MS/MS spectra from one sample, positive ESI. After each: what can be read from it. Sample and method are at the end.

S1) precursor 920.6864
+ <10%: 97.1011 [C7H13+] / 101.0960 [C6H13O+] / 113.1323 [C8H17+] / 131.0701 [C6H11O3+] / 169.1948 [C12H25+] / 175.0962 [C8H15O4+] / 503.3057 [C22H47O12+]
++ 10-30%: 87.0439 [C4H7O2+] / 99.1167 [C7H15+] / 117.0908 [C6H13O2+] / 177.1119 [C8H17O4+] / 227.2366 [C15H31O+] / 285.2783 [C18H37O2+] / 920.6867 [C46H98NO16+ (precursor)]
+++ 30-70%: 133.0857
++++ >70%: 71.0855 [C5H11+] / 85.1011 [C6H13+] / 89.0595 [C4H9O2+]
What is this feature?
Ion C46H98NO16+, likely [M+NH4]+ of C46H94O16; structure open. Class: Organooxygen compounds. Estimated probability 0.93. Retention 507 s.
Candidates for C46H94O16 [M+NH4]+, with the chance of each: CCCCCCCCCCCCOCC(C)OCC(C)OCC(C)OCC(C)OCCOCCOCCOCCOCCOCCOCCOCCOCCOCCOCCO (in silico): 16%; other: 84%

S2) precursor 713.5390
+ <10%: 73.0647 / 99.1167 [C7H15+] / 103.0753 [C5H11O2+] / 113.1324 / 117.0908 [C6H13O2+] / 130.0861 / 131.0702 [C6H11O3+] / 175.0963 / 221.1381 / 283.2627 [C18H35O2+]
++ 10-30%: 59.0493 [C3H7O+] / 87.0440 [C4H7O2+] / 177.1119 [C8H17O4+]
+++ 30-70%: 57.0701 [C4H9+] / 71.0855 [C5H11+] / 85.1011 [C6H13+] / 133.0858
++++ >70%: 89.0596 [C4H9O2+]
Identity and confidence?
Composition C37H77O12+; not identified further. Estimated probability 0.92. Retention 497 s.

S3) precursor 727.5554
+ <10%: 83.0853 / 97.1011 [C7H13+] / 99.1167 [C7H15+] / 101.0960 [C6H13O+] / 113.1323 [C8H17+] / 130.0861 / 131.0700 [C6H11O3+] / 227.2366 [C15H31O+] / 285.2784 [C18H37O2+]
++ 10-30%: 87.0439 [C4H7O2+] / 117.0908 [C6H13O2+] / 177.1119 [C8H17O4+]
+++ 30-70%: 59.0493 [C3H7O+] / 133.0857
++++ >70%: 57.0701 [C4H9+] / 71.0855 [C5H11+] / 85.1011 [C6H13+] / 89.0596 [C4H9O2+]
Identity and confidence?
Composition C38H79O12+; not identified further. Estimated probability 0.98. Retention 515 s.

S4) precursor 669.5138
+ <10%: 73.0647 [C4H9O+] / 97.1012 / 99.1167 [C7H15+] / 103.0752 [C5H11O2+] / 113.1323 [C8H17+] / 117.0908 [C6H13O2+] / 130.0862 / 131.0702 [C6H11O3+] / 283.2626 [C18H35O2+] / 285.2780
++ 10-30%: 59.0493 [C3H7O+] / 87.0440 [C4H7O2+] / 177.1119 [C8H17O4+]
+++ 30-70%: 57.0701 [C4H9+] / 71.0855 [C5H11+] / 85.1011 [C6H13+] / 133.0858
++++ >70%: 89.0596 [C4H9O2+]
Identity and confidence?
Composition C35H73O11+; not identified further. Class: Organooxygen compounds. Estimated probability 0.98. Retention 498 s.

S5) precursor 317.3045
+ <10%: 53.0025 / 58.0735 / 69.0699 / 72.0889 / 83.0854 / 86.1044 / 89.0596 / 95.0854 / 97.1012 / 99.1169 [C7H15+] / 107.0702 / 113.1324 / 127.1480 / 150.0631
++ 10-30%: 59.0494 [C3H7O+]
+++ 30-70%: 85.1011 [C6H13+]
++++ >70%: 57.0701 [C4H9+] / 71.0855 [C5H11+]
What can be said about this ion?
Ion C19H41O3+, likely [M+H]+ of C19H40O3; structure open. Estimated probability 0.94. Retention 514 s.

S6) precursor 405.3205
+ <10%: 69.0699 [C5H9+] / 81.0697 / 83.0854 [C6H11+] / 87.0440 / 95.0855 [C7H11+] / 97.1010 / 99.1166 [C7H15+] / 117.0908 [C6H13O2+] / 195.1228 [C8H19O5+]
++ 10-30%: 89.0596 / 120.0806 / 133.0858 / 166.0859
+++ 30-70%: 59.0493 [C3H7O+] / 73.0283 [C3H5O2+]
++++ >70%: 57.0701 [C4H9+] / 71.0855 [C5H11+] / 85.1011 [C6H13+]
What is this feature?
Best formula C22H44O6 as [M+H]+; not identified further. Retention 501 s.

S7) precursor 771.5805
+ <10%: 57.0337 [C3H5O+] / 83.0854 [C6H11+] / 87.0440 [C4H7O2+] / 99.1167 [C7H15+] / 101.0960 [C6H13O+] / 115.0752 / 141.1636 [C10H21+] / 177.1120 [C8H17O4+] / 283.1747 [C12H27O7+]
++ 10-30%: 117.0908 [C6H13O2+] / 133.0858 / 199.2055 [C13H27O+] / 257.2472 [C16H33O2+]
+++ 30-70%: 59.0493 [C3H7O+] / 89.0596 [C4H9O2+]
++++ >70%: 57.0701 [C4H9+] / 71.0855 [C5H11+] / 85.1011 [C6H13+]
Identity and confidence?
Composition C40H83O13+; not identified further. Estimated probability 0.99. Retention 503 s.

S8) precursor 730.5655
+ <10%: 103.0752 [C5H11O2+] / 113.1324 [C8H17+] / 131.0702 [C6H11O3+] / 227.2367 [C15H31O+] / 285.2786 [C18H37O2+] / 371.2267 [C16H35O9+] / 459.2796 [C20H43O11+] / 730.5653 [C37H80NO12+ (precursor)]
++ 10-30%: 59.0494 [C3H7O+] / 87.0440 [C4H7O2+] / 99.1168 [C7H15+] / 117.0908 [C6H13O2+] / 177.1120 [C8H17O4+]
+++ 30-70%: 85.1011 [C6H13+]
++++ >70%: 57.0701 [C4H9+] / 71.0855 [C5H11+] / 89.0596 [C4H9O2+] / 133.0858
What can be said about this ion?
Ion C37H80NO12+, likely [M+NH4]+ of C37H76O12; structure open. Class: Organooxygen compounds. Estimated probability 0.98. Retention 501 s.
Candidates for C37H76O12 [M+NH4]+, with the chance of each: CCCCCCCCCCCCOCC(C)OCC(C)OCC(C)OCCOCCOCCOCCOCCOCCOCCOCCO (in silico): 12%; CCCCCCCCCCCCCCCOCCOCCOCCOCCOCCOCCOCCOCCOCCOCCOCCO: 6%; other: 82%

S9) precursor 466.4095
+ <10%: 57.0337 [C3H5O+] / 83.0854 / 87.0439 / 133.0859 / 141.1636 [C10H21+] / 175.1326 [C9H19O3+] / 449.3849
++ 10-30%: 73.0284 [C3H5O2+] / 89.0596 / 99.1167 [C7H15+] / 101.0960 [C6H13O+] / 117.0908 [C6H13O2+] / 199.2055 [C13H27O+] / 257.2472
++++ >70%: 57.0701 [C4H9+] / 59.0493 [C3H7O+] / 71.0855 [C5H11+] / 85.1011 [C6H13+]
Identity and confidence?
Ion C25H56NO6+, likely [M+NH4]+ of C25H52O6; structure open. Class: Organooxygen compounds. Estimated probability 0.98. Retention 498 s.
Candidates for C25H52O6 [M+NH4]+, with the chance of each: CCCCCCCCCCOC(C)COC(C)COC(C)COC(C)COC(C)CO: 17%; CCCCCCCCCCOCC(C)OCC(C)OCC(C)OCC(C)OCC(C)O (in silico): 16%; other: 67%

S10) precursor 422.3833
+ <10%: 103.0752 [C5H11O2+] / 113.1323 [C8H17+] / 127.1480 [C9H19+] / 133.0858 / 151.0964 [C6H15O4+] / 161.1169 / 169.1949 [C12H25+] / 197.2262 / 227.2366 [C15H31O+ (C8H21NO4 lost)] / 285.2785
++ 10-30%: 89.0596 / 99.1167 [C7H15+] / 117.0908 [C6H13O2+] / 405.3570 [C23H49O5+ (NH3 lost)]
+++ 30-70%: 59.0493 [C3H7O+]
++++ >70%: 57.0701 [C4H9+] / 71.0855 [C5H11+] / 85.1011 [C6H13+]
Identity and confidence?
Ion C23H52NO5+, likely [M+NH4]+ of C23H48O5; structure open. Class: Organooxygen compounds. Estimated probability 0.98. Retention 508 s.
Candidates for C23H48O5 [M+NH4]+, with the chance of each: CCCCCCCCCCCCOCC(C)OCC(C)OCC(C)OCCO (in silico): 14%; CCCCCCCCCCCCOCC(C)OCC(C)OCCOCC(C)O (in silico): 3%; other: 83%

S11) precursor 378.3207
+ <10%: 73.0284 [C3H5O2+] / 81.0699 / 83.0853 [C6H11+] / 95.0854 [C7H11+] / 97.1010 / 133.0857 / 141.1637 [C10H21+] / 199.2054 [C13H27O+ (C7H17NO4 lost)] / 257.2473 [C16H33O2+ (C4H11NO3 lost)]
++ 10-30%: 87.0440 [C4H7O2+] / 89.0596 / 99.1167 [C7H15+] / 117.0909 [C6H13O2+] / 151.0962 [C6H15O4+]
+++ 30-70%: 59.0494 [C3H7O+]
++++ >70%: 57.0701 [C4H9+] / 71.0855 [C5H11+] / 85.1011 [C6H13+]
What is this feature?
Ion C20H44NO5+, likely [M+NH4]+ of C20H40O5; structure open. Estimated probability 0.97. Retention 504 s.

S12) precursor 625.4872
+ <10%: 87.0440 [C4H7O2+] / 97.1011 [C7H13+] / 101.0961 / 113.1323 [C8H17+] / 127.1479 / 169.1948 [C12H25+] / 227.2366 [C15H31O+] / 283.1747 [C12H27O7+]
++ 10-30%: 99.1167 [C7H15+] / 117.0908 [C6H13O2+] / 177.1119 [C8H17O4+] / 285.2785 [C18H37O2+]
+++ 30-70%: 59.0493 [C3H7O+] / 85.1011 [C6H13+] / 89.0596 [C4H9O2+] / 133.0858
++++ >70%: 57.0701 [C4H9+] / 71.0855 [C5H11+]
Identity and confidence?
Composition C33H69O10+; not identified further. Class: Organooxygen compounds. Estimated probability 0.99. Retention 497 s.

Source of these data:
Source given for the study: built environment
Instrument: Q Exactive
Preparation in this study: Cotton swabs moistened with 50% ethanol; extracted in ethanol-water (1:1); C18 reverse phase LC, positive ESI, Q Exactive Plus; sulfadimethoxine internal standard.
Extract: 50% ethanol
Method: C18 positive ESI Q Exactive Plus
Setting: office building
Material: metal surface swab
Surface location: water_fountain
Study: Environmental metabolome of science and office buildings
